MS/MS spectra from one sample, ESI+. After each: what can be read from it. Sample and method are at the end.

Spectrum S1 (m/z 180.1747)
dominant: [163.1481 [C12H19+ (loss of NH3)]]
major: [180.1746 [C12H22N+ precursor]]
minor: [107.0858 [C8H11+ (loss of C4H11N)] / 164.1515]
What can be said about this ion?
Ion formula C12H22N+; adduct and structure open. Likely class: Organonitrogen compounds. tR 183 s.

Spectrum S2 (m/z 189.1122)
dominant: [97.1016 [C7H13+ (loss of C2H4O4)] / 125.0962 [C8H13O+ (loss of CH2O2 + H2O)]]
major: [55.0550 [C4H7+] / 83.0861 [C6H11+] / 107.0859 [C8H11+ (loss of CH6O4)] / 189.1122 [C9H17O4+ precursor]]
minor: [67.0550 [C5H7+] / 69.0342 [C4H5O+] / 69.0706 [C5H9+] / 79.0549 [C6H7+] / 81.0705 [C6H9+] / 98.1049 / 101.0598 [C5H9O2+ (loss of C4H8O2)] / 105.0702 [C8H9+ (loss of CH8O4)] / 105.9633 / 111.0808 [C7H11O+ (loss of C2H6O3)] / 121.9664 / 126.0996 / 130.0501 / 135.0805 [C9H11O+ (loss of 3 H2O)] / 139.9822 / 143.1069 [C8H15O2+ (loss of CH2O2)] / 148.9771 / 149.9527 / 153.0909 [C9H13O2+ (loss of 2 H2O)] / 166.9876 / 171.1018 [C9H15O3+ (loss of H2O)]]
trace: [133.1014]
Identity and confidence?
Ion C9H17O4+, likely [M+H]+ of C9H16O4; structure open. Likely class: Fatty Acyls. tR 184 s.
Chance of each structure for C9H16O4 [M+H]+: Azelaic acid, O=C(O)CCCCCCCC(=O)O (50%); 3-ethylheptanedioic acid, CCC(CCCC(=O)O)CC(=O)O (3%); 3,4-dimethylheptanedioic acid, CC(CCC(=O)O)C(C)CC(=O)O (3%); not listed (44%)

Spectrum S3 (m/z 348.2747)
dominant: [249.1847 [C16H25O2+ (loss of C2H13NO3)] / 267.1955 [C16H27O3+ (loss of C2H11NO2)]]
major: [163.1118 [C11H15O+] / 181.1223 [C11H17O2+] / 268.1986 / 285.2060 [C16H29O4+ (loss of C2H9NO)] / 303.2163]
minor: [71.0498 [C4H7O+] / 95.0496 [C6H7O+] / 95.0861 [C7H11+] / 97.0652 [C6H9O+] / 99.0445 [C5H7O2+] / 105.0703 [C8H9+] / 107.0858 [C8H11+] / 109.0651 [C7H9O+] / 121.1014 [C9H13+] / 125.0962 [C8H13O+] / 127.1119 [C8H15O+] / 133.1012 [C10H13+] / 136.0616 / 143.1068 [C8H15O2+] / 145.1011 [C11H13+] / 151.1120 [C10H15O+] / 155.1066 [C9H15O2+] / 165.1271 [C11H17O+] / 169.1225 [C10H17O2+] / 173.1327 [C13H17+] / 250.1875]
Annotation?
Ion C18H38NO5+, likely [M+NH4]+ of C18H34O5; structure open. tR 185 s.

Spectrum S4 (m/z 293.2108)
dominant: [99.0445 [C5H7O2+] / 107.0859 [C8H11+] / 109.1015 [C8H13+] / 123.0807 [C8H11O+]]
major: [71.0499 [C4H7O+] / 81.0705 [C6H9+] / 93.0704 [C7H9+] / 95.0860 [C7H11+] / 105.0702 [C8H9+] / 109.0651 [C7H9O+] / 119.0858 [C9H11+] / 121.1015 [C9H13+] / 125.0963 [C8H13O+] / 133.1013 [C10H13+] / 135.0807 [C9H11O+] / 135.1169 [C10H15+] / 139.1118 [C9H15O+] / 147.1169 [C11H15+] / 149.0962 [C10H13O+] / 153.0910 [C9H13O2+] / 159.1169 [C12H15+] / 165.1273 [C11H17O+] / 197.0123 / 203.1280 / 229.0749 / 241.1434 / 259.1538]
minor: [69.0706 [C5H9+]]
Best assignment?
Ion formula C18H29O3+; adduct and structure open. tR 193 s.

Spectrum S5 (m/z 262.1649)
dominant: [181.1223 [C11H17O2+ (loss of CH7NO3)] / 191.1067 [C12H15O2+ (loss of H9NO3)] / 227.1278 [C12H19O4+ (loss of H2O + NH3)]]
major: [111.0444 [C6H7O2+] / 163.1117 [C11H15O+ (loss of CH9NO4)] / 164.9301 / 209.1173 [C12H17O3+ (loss of 2 H2O + NH3)]]
minor: [67.0549 [C5H7+] / 93.0703 [C7H9+] / 99.0808 [C6H11O+] / 107.0858 [C8H11+] / 109.1016 [C8H13+] / 111.0808 [C7H11O+] / 121.1014 [C9H13+] / 135.1168 [C10H15+] / 145.1013 [C11H13+] / 147.1167 [C11H15+] / 149.0964 [C10H13O+] / 153.1273 [C10H17O+] / 164.1151 / 164.9208 / 173.0963 [C12H13O+ (loss of H11NO4)] / 182.1259 / 192.1099 / 205.0811 / 216.1016 / 228.1312]
trace: [142.9480]
Which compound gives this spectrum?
Ion C12H24NO5+, likely [M+NH4]+ of C12H20O5; structure open. tR 196 s.
Chance of each structure for C12H20O5 [M+NH4]+: 4-Oxododecanedioic acid, O=C(O)CCCCCCCC(=O)CCC(=O)O (30%); 6-Oxododecanedioic acid, O=C(O)CCCCCC(=O)CCCCC(=O)O (4%); not listed (66%)

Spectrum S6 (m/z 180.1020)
dominant: [134.0965 [C9H12N+ (loss of CH2O2)] / 162.0914 [C10H12NO+ (loss of H2O)] / 180.1019 [C10H14NO2+ precursor]]
major: [99.0445 [C5H7O2+ (loss of C5H7N)] / 111.9687]
minor: [93.0703 [C7H9+ (loss of C3H5NO2)] / 112.9671 / 120.0811 [C8H10N+ (loss of C2H4O2)] / 123.0808 [C8H11O+ (loss of C2H3NO)] / 129.9790 / 135.0999 / 139.9632 / 163.0947]
trace: [70.9425 / 71.0499 / 88.9530 / 91.8871 / 96.9722 / 106.0655 / 117.0702 / 121.0888 / 121.1014 [C9H13+ (loss of CHNO2)] / 135.1169 / 140.9617 / 147.0679 / 157.9737 / 163.1483]
What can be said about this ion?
Ion C10H14NO2+, likely [M+H]+ of C10H13NO2; structure open. tR 197 s.

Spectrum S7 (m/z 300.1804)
dominant: [183.1016 [C10H15O3+] / 223.1331 [C13H19O3+ (loss of C2H7NO2)] / 265.1432 [C15H21O4+ (loss of H2O + NH3)]]
major: [91.8886 / 99.0445 [C5H7O2+] / 101.0600 [C5H9O2+] / 149.0598 [C9H9O2+] / 165.0912 [C10H13O2+] / 205.1225 [C13H17O2+ (loss of C2H9NO3)] / 247.1327 [C15H19O3+ (loss of 2 H2O + NH3)] / 266.1462 / 283.1541 [C15H23O5+ (loss of NH3)]]
minor: [69.0706 [C5H9+] / 74.0971 / 81.0704 [C6H9+] / 93.0703 [C7H9+] / 95.0861 [C7H11+] / 109.0651 [C7H9O+] / 109.1015 [C8H13+] / 111.0809 [C7H11O+] / 123.0807 [C8H11O+] / 137.0961 [C9H13O+] / 139.0755 [C8H11O2+] / 167.1067 [C10H15O2+] / 184.1049 / 191.1428 [C13H19O+] / 248.1356 / 284.1578]
What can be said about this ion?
Ion C15H26NO5+, likely [M+NH4]+ of C15H22O5; structure open. tR 199 s.
Chance of each structure for C15H22O5 [M+NH4]+: artemisinin, CC1CCC2C(C)C(=O)OC3OC4(C)CCC1C32OO4 (6%); 3,4-dimethyl-5-carboxyethyl-2-furanhexanoic acid, Cc1c(CCCCCC(=O)O)oc(CCC(=O)O)c1C (5%); CC1CCC23OOC(C)(O2)C2OC3(C1)C(C)C(=O)C2C (4%); 4,4-bis(2-oxopropyl)nonane-2,5,8-trione, CC(=O)CCC(=O)C(CC(C)=O)(CC(C)=O)CC(C)=O (4%); not listed (81%)

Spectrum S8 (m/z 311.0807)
dominant: [156.0113 [C6H6NO2S+] / 156.0768 [C6H10N3O2+] / 311.0807 [C12H15N4O4S+ precursor]]
major: [92.0500 [C6H6N+] / 108.0447 [C6H6NO+]]
minor: [157.0800 / 218.0230 [C6H8N3O4S+ (loss of C6H7N)] / 245.1032 [C12H13N4O2+ (loss of H2O2S)]]
trace: [68.0502 / 109.0481 / 110.0603 [C6H8NO+] / 127.0503 [C5H7N2O2+] / 154.0610 [C6H8N3O2+] / 155.0690 / 157.0148 / 158.0071 / 173.0584 / 230.0797 / 246.1072]
Which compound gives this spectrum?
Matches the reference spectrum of Sulfadimethoxine. Formula C12H14N4O4S, ion [M+H]+, structure O=S(=O)(Nc1cc(OC)nc(OC)n1)c1ccc(N)cc1. Alternative with the same formula: Sulfadoxine (COc1ncnc(NS(=O)(=O)c2ccc(N)cc2)c1OC). Belongs to Benzenoids > Benzene and substituted derivatives. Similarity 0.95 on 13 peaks. tR 203 s.

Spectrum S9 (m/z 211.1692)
dominant: [105.0339 / 109.1015 [C8H13+] / 135.1169 [C10H15+ (loss of C3H8O2)] / 149.0597]
major: [95.0860 [C7H11+] / 107.0859 [C8H11+] / 119.0857 / 133.1013 [C10H13+ (loss of C3H10O2)] / 175.1482 [C13H19+ (loss of 2 H2O)] / 193.1587 [C13H21O+ (loss of H2O)]]
minor: [67.0550 [C5H7+] / 69.0706 [C5H9+] / 81.0705 [C6H9+] / 83.0498 [C5H7O+] / 83.0861 [C6H11+] / 93.0703 [C7H9+] / 95.0496 [C6H7O+] / 109.0652 [C7H9O+] / 110.1048 / 121.1014 [C9H13+ (loss of C4H10O2)] / 123.0806 [C8H11O+ (loss of C5H12O)] / 123.1170 [C9H15+ (loss of C4H8O2)] / 136.1202 / 137.0961 [C9H13O+ (loss of C4H10O)] / 149.1325 [C11H17+ (loss of C2H6O2)] / 150.0630 / 151.1117 [C10H15O+ (loss of C3H8O)] / 151.1481 [C11H19+ (loss of C2H4O2)]]
Which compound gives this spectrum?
Ion C13H23O2+, likely [M+H]+ of C13H22O2; structure open. tR 205 s.

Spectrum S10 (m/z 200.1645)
dominant: [81.0705 [C6H9+] / 85.0653 [C5H9O+] / 95.0860 [C7H11+] / 147.1168 [C11H15+ (loss of 2 H2O + NH3)]]
major: [67.0549 [C5H7+] / 71.0498 [C4H7O+] / 128.9509 / 165.1274 [C11H17O+ (loss of H2O + NH3)]]
minor: [55.0550 [C4H7+] / 69.0706 [C5H9+] / 82.0738 / 83.0861 [C6H11+] / 91.0547 [C7H7+] / 96.0893 / 97.0652 [C6H9O+] / 99.0808 [C6H11O+] / 105.0702 [C8H9+ (loss of C3H13NO2)] / 119.0857 [C9H11+ (loss of C2H11NO2)] / 121.1013 [C9H13+ (loss of C2H9NO2)] / 123.1170 [C9H15+ (loss of C2H7NO2)] / 128.1435 / 131.9743 / 135.9454 / 137.1325 [C10H17+ (loss of CH5NO2)] / 146.9613 / 158.9613 / 183.1380 [C11H19O2+ (loss of NH3)] / 200.1642 [C11H22NO2+ precursor]]
Annotation?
Ion formula C11H22NO2+; adduct and structure open. tR 206 s.

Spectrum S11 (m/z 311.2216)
dominant: [105.0702 [C8H9+] / 107.0859 [C8H11+] / 109.1015 [C8H13+] / 123.0806 [C8H11O+] / 125.0963 [C8H13O+] / 127.1119 [C8H15O+] / 155.1066 [C9H15O2+] / 175.1482 [C13H19+] / 193.1587 [C13H21O+] / 211.1692 [C13H23O2+]]
major: [71.0498 [C4H7O+] / 81.0705 [C6H9+] / 85.0653 [C5H9O+] / 93.0704 [C7H9+] / 95.0860 [C7H11+] / 99.0445 [C5H7O2+] / 99.0809 [C6H11O+] / 119.0857 [C9H11+] / 121.1014 [C9H13+] / 133.1013 [C10H13+] / 135.1170 [C10H15+] / 147.1168 [C11H15+] / 149.0961 [C10H13O+] / 151.1117 [C10H15O+] / 165.1274 [C11H17O+] / 189.1275 / 275.2006 [C18H27O2+ (loss of 2 H2O)] / 293.2111 [C18H29O3+ (loss of H2O)]]
Which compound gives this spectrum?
Ion formula C18H31O4+; adduct and structure open. tR 210 s.

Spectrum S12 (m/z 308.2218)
dominant: [308.2217 [C18H30NO3+ precursor]]
major: [290.2114 [C18H28NO2+ (loss of H2O)]]
minor: [101.0602 [C5H9O2+] / 107.0859 [C8H11+] / 123.0805 [C8H11O+] / 209.1534 [C13H21O2+ (loss of C5H9NO)] / 238.0541 / 273.1845 / 291.1954 [C18H27O3+ (loss of NH3)] / 291.2140]
trace: [71.0498 [C4H7O+] / 80.9483 / 81.0705 [C6H9+] / 93.0705 [C7H9+] / 95.0859 [C7H11+] / 97.0653 [C6H9O+] / 99.0447 [C5H7O2+] / 99.0808 [C6H11O+] / 109.0653 [C7H9O+] / 125.0962 [C8H13O+] / 127.0758 [C7H11O2+] / 135.0806 [C9H11O+] / 137.0959 [C9H13O+] / 145.1009 [C11H13+] / 155.1069 [C9H15O2+] / 163.1119 [C11H15O+] / 205.1219 [C13H17O2+] / 275.0205]
Best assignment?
Ion formula C18H30NO3+; adduct and structure open. tR 210 s.

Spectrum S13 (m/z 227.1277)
dominant: [135.1169 [C10H15+ (loss of C2H4O4)] / 163.1117 [C11H15O+ (loss of CH2O2 + H2O)] / 227.1277 [C12H19O4+ precursor]]
major: [90.9772 / 95.0860 [C7H11+] / 145.1012 [C11H13+ (loss of CH6O4)]]
minor: [55.0550 [C4H7+] / 67.0549 [C5H7+] / 79.0549 [C6H7+] / 81.0705 [C6H9+] / 83.0861 [C6H11+] / 93.0703 [C7H9+] / 107.0494 [C7H7O+] / 107.0859 [C8H11+] / 109.1016 [C8H13+] / 119.0857 [C9H11+] / 121.0649 [C8H9O+] / 121.1014 [C9H13+] / 123.0805 [C8H11O+] / 136.1202 / 149.0596 [C9H9O2+ (loss of C3H10O2)] / 163.9405 / 164.1151 / 181.1223 [C11H17O2+ (loss of CH2O2)] / 209.1171 [C12H17O3+ (loss of H2O)]]
trace: [95.0496 [C6H7O+] / 105.0702 [C8H9+] / 133.1012 [C10H13+ (loss of C2H6O4)]]
What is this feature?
Ion formula C12H19O4+; adduct and structure open. tR 213 s.

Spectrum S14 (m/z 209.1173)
dominant: [149.0597 [C9H9O2+ (loss of C3H8O)]]
major: [105.0339 [C7H5O+]]
minor: [79.0548 [C6H7+] / 81.0705 [C6H9+] / 84.9603 / 93.0704 [C7H9+] / 95.0861 [C7H11+] / 99.0445 [C5H7O2+] / 107.0859 [C8H11+] / 119.0857 [C9H11+ (loss of C3H6O3)] / 133.1012 [C10H13+ (loss of C2H4O3)] / 135.1169 [C10H15+ (loss of C2H2O3)] / 145.1011 [C11H13+ (loss of CH2O2 + H2O)] / 146.0299 / 151.1117 [C10H15O+ (loss of C2H2O2)] / 163.1116 [C11H15O+ (loss of CH2O2)]]
trace: [71.0498 / 80.9485 / 95.0496 / 99.0809 / 105.0703 [C8H9+] / 117.0702 / 121.0649 / 121.1014 [C9H13+ (loss of C3H4O3)] / 123.0806 / 131.0856 / 135.0806 / 153.0910 [C9H13O2+ (loss of C3H4O)]]
What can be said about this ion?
Ion formula C12H17O3+; adduct and structure open. tR 213 s.

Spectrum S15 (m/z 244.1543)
dominant: [227.1278 [C12H19O4+ (loss of NH3)]]
major: [135.1169 [C10H15+] / 163.1118 [C11H15O+ (loss of CH7NO3)]]
minor: [74.0971 / 79.0549 [C6H7+] / 81.0704 [C6H9+] / 93.0704 [C7H9+] / 95.0860 [C7H11+] / 95.1215 / 105.0703 [C8H9+] / 107.0857 [C8H11+] / 109.0652 [C7H9O+] / 109.1015 [C8H13+] / 121.1012 [C9H13+] / 128.9509 / 135.0382 / 135.1496 / 145.1013 [C11H13+ (loss of CH9NO4)] / 151.1120 [C10H15O+ (loss of C2H7NO3)] / 165.1276 [C11H17O+ (loss of CH5NO3)] / 183.1382 [C11H19O2+ (loss of CH3NO2)] / 198.0948 / 200.1644 [C11H22NO2+ (loss of CO2)] / 209.1171 [C12H17O3+ (loss of H2O + NH3)] / 211.1327 / 228.1308]
trace: [51.8981]
Best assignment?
Ion formula C12H22NO4+; adduct and structure open. tR 214 s.

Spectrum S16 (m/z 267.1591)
dominant: [183.1017 [C10H15O3+ (loss of C5H8O)]]
major: [165.0909 [C10H13O2+]]
minor: [81.0704 [C6H9+] / 93.0703 [C7H9+] / 95.0860 [C7H11+] / 99.0444 [C5H7O2+] / 101.0601 [C5H9O2+] / 107.0860 [C8H11+] / 109.1015 [C8H13+] / 119.0856 [C9H11+] / 123.0805 [C8H11O+] / 125.0599 [C7H9O2+] / 127.0754 [C7H11O2+] / 133.1012 [C10H13+] / 135.0805 [C9H11O+] / 137.0963 [C9H13O+] / 164.9300 / 166.0944 / 184.1050 / 189.1275 [C13H17O+ (loss of C2H6O3)] / 191.1067 [C12H15O2+ (loss of C3H8O2)] / 209.1172 [C12H17O3+ (loss of C3H6O)] / 215.1428 / 231.1380 [C15H19O2+ (loss of 2 H2O)] / 233.1539 / 249.1483 [C15H21O3+ (loss of H2O)] / 251.1650 / 267.1583 [C15H23O4+ precursor]]
Best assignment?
Ion formula C15H23O4+; adduct and structure open. tR 215 s.

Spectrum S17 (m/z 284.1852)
dominant: [74.0971 / 183.1018 [C10H15O3+]]
major: [164.9300 / 165.0910 [C10H13O2+]]
minor: [51.0022 / 80.9484 / 81.0705 [C6H9+] / 83.0496 [C5H7O+] / 93.0477 / 93.0705 [C7H9+] / 99.0445 [C5H7O2+] / 99.0807 [C6H11O+] / 101.0602 [C5H9O2+] / 101.9408 / 102.9004 / 109.1016 [C8H13+] / 127.0757 [C7H11O2+] / 133.1013 [C10H13+] / 164.9205 / 182.1665 / 184.1052 / 231.1381 [C15H19O2+ (loss of 2 H2O + NH3)] / 249.1477 / 251.1646 / 267.1591 [C15H23O4+ (loss of NH3)]]
Annotation?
Ion formula C15H26NO4+; adduct and structure open. tR 215 s.

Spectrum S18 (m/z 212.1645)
dominant: [67.0549 [C5H7+] / 81.0705 [C6H9+] / 93.0704 [C7H9+] / 149.1325 [C11H17+ (loss of CH5NO2)]]
major: [79.0548 [C6H7+] / 83.0861 [C6H11+] / 95.0860 [C7H11+] / 107.0859 [C8H11+] / 121.1014 [C9H13+ (loss of C3H9NO2)] / 133.1013 [C10H13+ (loss of C2H9NO2)] / 135.1169 [C10H15+ (loss of C2H7NO2)] / 159.1168 [C12H15+ (loss of 2 H2O + NH3)] / 177.1273 [C12H17O+ (loss of H2O + NH3)] / 195.1380 [C12H19O2+ (loss of NH3)]]
minor: [69.0706 [C5H9+] / 83.0497 [C5H7O+] / 85.0654 [C5H9O+] / 88.0762 [C4H10NO+] / 91.0547 [C7H7+] / 97.0652 [C6H9O+] / 109.1015 [C8H13+] / 111.0807 [C7H11O+] / 117.0701 [C9H9+ (loss of C3H13NO2)] / 131.0857 [C10H11+ (loss of C2H11NO2)] / 137.0961 [C9H13O+ (loss of C3H9NO)] / 150.1358 / 160.1203 / 212.1645 [C12H22NO2+ precursor]]
Best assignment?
Ion formula C12H22NO2+; adduct and structure open. tR 216 s.

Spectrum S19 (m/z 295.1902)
dominant: [209.1171 [C12H17O3+ (loss of C5H10O)]]
minor: [69.0342 [C4H5O+] / 71.0498 [C4H7O+] / 81.0705 [C6H9+] / 90.9771 / 93.0705 [C7H9+] / 95.0860 [C7H11+] / 107.0859 [C8H11+] / 119.0857 [C9H11+] / 121.1014 [C9H13+] / 123.0807 [C8H11O+] / 125.0598 [C7H9O2+] / 127.1119 [C8H15O+] / 135.1168 [C10H15+] / 151.1117 [C10H15O+] / 155.1067 [C9H15O2+] / 157.0494 [C7H9O4+] / 163.1116 [C11H15O+] / 173.0963 / 179.1067 [C11H15O2+] / 181.1225 [C11H17O2+] / 191.1066 [C12H15O2+] / 210.1205 / 277.1799 [C17H25O3+ (loss of H2O)] / 295.1892 [C17H27O4+ precursor]]
trace: [99.0809 [C6H11O+] / 109.0651 [C7H9O+] / 183.1376 [C11H19O2+]]
What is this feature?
Ion C17H27O4+, likely [M+H]+ of C17H26O4; structure open. tR 217 s.

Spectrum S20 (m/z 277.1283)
dominant: [157.0496 [C7H9O4+]]
minor: [80.9485 / 129.0184 [C5H5O4+] / 133.0498 [C5H9O4+] / 158.0531 / 164.9300 / 219.0572]
trace: [69.0343 / 81.0705 / 90.9772 / 95.0858 / 105.0186 [C3H5O4+] / 107.0859 / 109.0287 / 109.1017 / 115.0392 / 119.0859 / 121.1010 / 123.0806 / 135.1170 / 149.0233 / 159.1172 / 170.8585 / 241.2071]
What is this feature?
[M+H]+ of C12H20O7: Triethyl citrate, CCOC(=O)CC(O)(CC(=O)OCC)C(=O)OCC. Likely class: Carboxylic acids and derivatives. tR 219 s.
Chance of each structure for C12H20O7 [M+H]+: Triethyl citrate, CCOC(=O)CC(O)(CC(=O)OCC)C(=O)OCC (90%); not listed (10%)

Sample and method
Source: Homo sapiens
MS platform: Q Exactive
Study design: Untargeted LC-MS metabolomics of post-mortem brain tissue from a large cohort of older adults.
This injection: material: brain tissue
Title: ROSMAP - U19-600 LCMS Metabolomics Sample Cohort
